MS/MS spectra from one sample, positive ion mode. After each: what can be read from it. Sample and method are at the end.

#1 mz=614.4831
m/z 133.0869 <1.000> "C6H13O3+", 177.1118 <0.687> "C8H17O4+", 89.0605 <0.517> "C4H9O2+", 597.4594 <0.336> "C31H65O10+ (NH3 lost)", 227.1286 <0.256> "C12H19O4+", 315.2878 <0.224> "C19H39O3+", 415.2515 <0.196> "C18H39O10+ (C13H29N lost)", 117.0921 <0.192> "C6H13O2+", 614.4830 <0.187> "precursor", 127.1477 <0.160> "C9H19+", 409.2561 <0.159>, 209.1143 <0.136>, 598.4589 <0.136>, 159.0847 <0.132>.
Call: Ion C31H68NO10+, likely [M+NH4]+ of C31H64O10; structure open. Likely class: Organooxygen compounds. Confidence 0.98. RT 6.7 min.
Candidates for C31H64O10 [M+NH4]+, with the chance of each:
  CCCCCCCCCCCCCOCCOCCOCCOCCOCCOCCOCCOCCOCCO, p=26%
  CC(C)CCCCCCCCCCOCCOCCOCCOCCOCCOCCOCCOCCOCCO, p=13%
  none of these, p=61%

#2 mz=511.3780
m/z 203.1794 <1.000> "C15H23+", 189.1637 <0.537> "C14H21+", 147.1168 <0.469> "C11H15+", 175.1484 <0.412> "C13H19+", 201.1638 <0.399> "C15H21+", 119.0858 <0.315> "C9H11+", 95.0869 <0.310>, 187.1467 <0.288>, 161.1322 <0.279> "C12H17+", 173.1343 <0.262>, 191.1801 <0.250> "C14H23+", 133.1004 <0.245> "C10H13+", 185.1315 <0.228> "C14H17+", 159.1169 <0.214> "C12H15+".
Call: Ion formula C33H51O4+; adduct and structure open. Likely class: Prenol lipids. Confidence 1.00. RT 7.9 min.

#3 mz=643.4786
m/z 227.1272 <1.000> "C12H19O4+", 369.2270 <0.977> "C20H33O6+", 189.1109 <0.930>, 387.2365 <0.758> "C20H35O7+", 125.0976 <0.602>, 483.3686 <0.595> "C28H51O6+ (C8H16O3 lost)", 313.2746 <0.566> "C19H37O3+", 625.4694 <0.418> "C36H65O8+ (H2O lost)", 455.3723 <0.394> "C27H51O5+ (C9H16O4 lost)", 245.1389 <0.358> "C12H21O5+", 97.1020 <0.314> "C7H13+", 171.1029 <0.306>, 317.1714 <0.235>, 277.1785 <0.219> "C17H25O3+".
Call: Ion C36H67O9+, likely [M+H]+ of C36H66O9; structure open. Confidence 0.98. RT 8.2 min.

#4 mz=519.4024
m/z 263.1621 <1.000> "C14H24NaO3+", 519.4014 <0.200> "precursor", 264.1649 <0.140>, 217.1174 <0.026>.
Call: Ion C30H56NaO5+, likely [M+Na]+ of C30H56O5; structure open. Likely class: Fatty Acyls. Confidence 0.98. RT 9.1 min.

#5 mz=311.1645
m/z 161.0960 <1.000> "C11H13O+ (*C(=O)c1ccc(C(C)(C)C)cc1)", 135.0446 <0.673> "C8H7O2+ methylenedioxybenzyl or methoxybenzoyl", 162.1001 <0.183>, 146.0726 <0.146> "C10H10O+•", 177.0534 <0.107>, 311.1622 <0.066> "precursor", 136.0483 <0.053>, 203.1056 <0.045> "C13H15O2+ (*C(=O)CC(=O)c1ccc(C(C)(C)C)cc1)", 150.0676 <0.044>, 148.0492 <0.035>, 105.0700 <0.031> "C8H9+", 105.0335 <0.031> "C7H5O+ benzoyl", 163.1042 <0.028>, 125.0623 <0.022>.
Call: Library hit: Avobenzone; C20H22O3; [M+H]+; COc1ccc(C(=O)CC(=O)c2ccc(C(C)(C)C)cc2)cc1. Compound class: Phenylpropanoids and polyketides > Linear 1,3-diarylpropanoids. RT 7.1 min.

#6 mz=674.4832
m/z 227.1267 <1.000> "C12H19O4+", 213.1117 <0.670> "C11H17O4+", 383.2060 <0.620>, 401.2162 <0.496> "C20H33O8+", 189.1145 <0.406> "C12H15NO+•", 469.3512 <0.385> "C27H49O6+", 483.3659 <0.364> "C28H51O6+ (C8H17NO4 lost)", 111.0803 <0.311> "C7H11O+", 157.0848 <0.264>, 484.3697 <0.223>, 419.2365 <0.221>, 214.1140 <0.200>, 175.0971 <0.197> "C8H15O4+", 95.0870 <0.164>.
Call: Ion formula C36H68NO10+; adduct and structure open. Confidence 0.96. RT 8.0 min.

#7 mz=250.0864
m/z 204.0798 <1.000> "C15H10N+ (CH2O2 lost)", 203.0727 <0.607> "C15H9N+•", 232.0750 <0.374>, 177.0695 <0.365> "C14H9+ (C2H3NO2 lost)", 176.0623 <0.304> "C14H8+•", 178.0771 <0.178>, 105.0335 <0.163> "C7H5O+ (C9H7NO lost)", 205.0826 <0.145>, 233.0801 <0.087>, 169.0678 <0.063>, 195.0797 <0.062>, 181.0650 <0.061>, 202.0652 <0.058>, 222.0908 <0.047>.
Call: Formula C16H11NO2, ion [M+H]+. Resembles 2-Cyano-3,3-diphenylacrylic acid (N#CC(C(=O)O)=C(c1ccccc1)c1ccccc1) but not peak for peak; possibly an isomer. RT 7.2 min.

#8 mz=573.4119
m/z 317.1721 <1.000> "C17H26NaO4+", 318.1760 <0.195>, 573.4122 <0.177> "precursor", 319.1814 <0.033>.
Call: Ion C33H58NaO6+, likely [M+Na]+ of C33H58O6; structure open. Confidence 0.91. RT 8.6 min.

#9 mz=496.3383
m/z 184.0732 <1.000> "C5H15NO4P+", 104.1072 <0.228> "C5H14NO+", 413.3215 <0.113>, 185.0757 <0.107>, 496.3392 <0.098> "precursor", 86.0983 <0.093>, 125.0003 <0.081> "C2H6O4P+", 125.0613 <0.071>, 479.3305 <0.071>, 313.2730 <0.070> "C19H37O3+ (C5H14NO4P lost)", 133.1037 <0.067>, 414.3294 <0.063>, 125.0970 <0.061> "C8H13O+", 109.1017 <0.049> "C8H13+".
Call: Fragments are those of a lysophosphatidylcholine. Mass fits LPC 16:0, C24H50NO7P, as [M+H]+. RT 6.3 min.

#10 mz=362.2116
m/z 232.0762 <1.000> "C16H10NO+ (C8H18O lost)", 204.0812 <0.469> "C15H10N+ (C9H18O2 lost)", 250.0872 <0.269> "C16H12NO2+ (C8H16 lost)", 105.0344 <0.156> "C7H5O+", 233.0794 <0.134>, 203.0723 <0.107> "C15H9N+•", 222.0917 <0.084>, 205.0823 <0.079>, 104.0499 <0.047> "C7H6N+", 251.0917 <0.046>, 147.0426 <0.038>, 153.0707 <0.033>, 129.0335 <0.031>, 177.0703 <0.029> "C14H9+ (C10H19NO2 lost)".
Call: Level 3: C24H27NO2 | [M+H]+ | Octocrylene or isomer | CCCCC(CC)COC(=O)C(C#N)=C(c1ccccc1)c1ccccc1. Class: Benzene and substituted derivatives. RT 7.2 min.

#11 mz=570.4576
m/z 133.0855 <1.000> "C6H13O3+", 89.0604 <0.650> "C4H9O2+", 177.1109 <0.615>, 371.2291 <0.348> "C16H35O9+ (C13H29N lost)", 553.4312 <0.331> "C29H61O9+ (NH3 lost)", 134.0904 <0.186>, 113.1337 <0.153>, 271.2630 <0.122> "C17H35O2+", 85.1014 <0.113> "C6H13+", 117.0921 <0.113> "C6H13O2+", 554.4270 <0.112> "C28H60NO9+ (CH4 lost)", 368.1708 <0.108>, 283.2635 <0.105> "C18H35O2+", 178.1150 <0.101>.
Call: Ion C29H64NO9+, likely [M+NH4]+ of C29H60O9; structure open. Likely class: Organooxygen compounds. Confidence 0.91. RT 6.7 min.
Candidates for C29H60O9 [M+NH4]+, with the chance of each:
  CCCCCCCCCCCCCOCCOCCOCCOCCOCCOCCOCCOCCO, p=10%
  CC(C)CCCCCCCCCCOCCOCCOCCOCCOCCOCCOCCOCCO, p=3%
  none of these, p=87%

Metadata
Source: Homo sapiens
Instrument: maXis
Sample: treatment: immunosuppressant therapy after organ transplant; side: Left; clinical group: transplant recipients, chronic illness; extract: methanol 100%; material: hand skin swab; time: lab visit; method: reverse phase C18, ESI positive, maXis Impact HD
Study: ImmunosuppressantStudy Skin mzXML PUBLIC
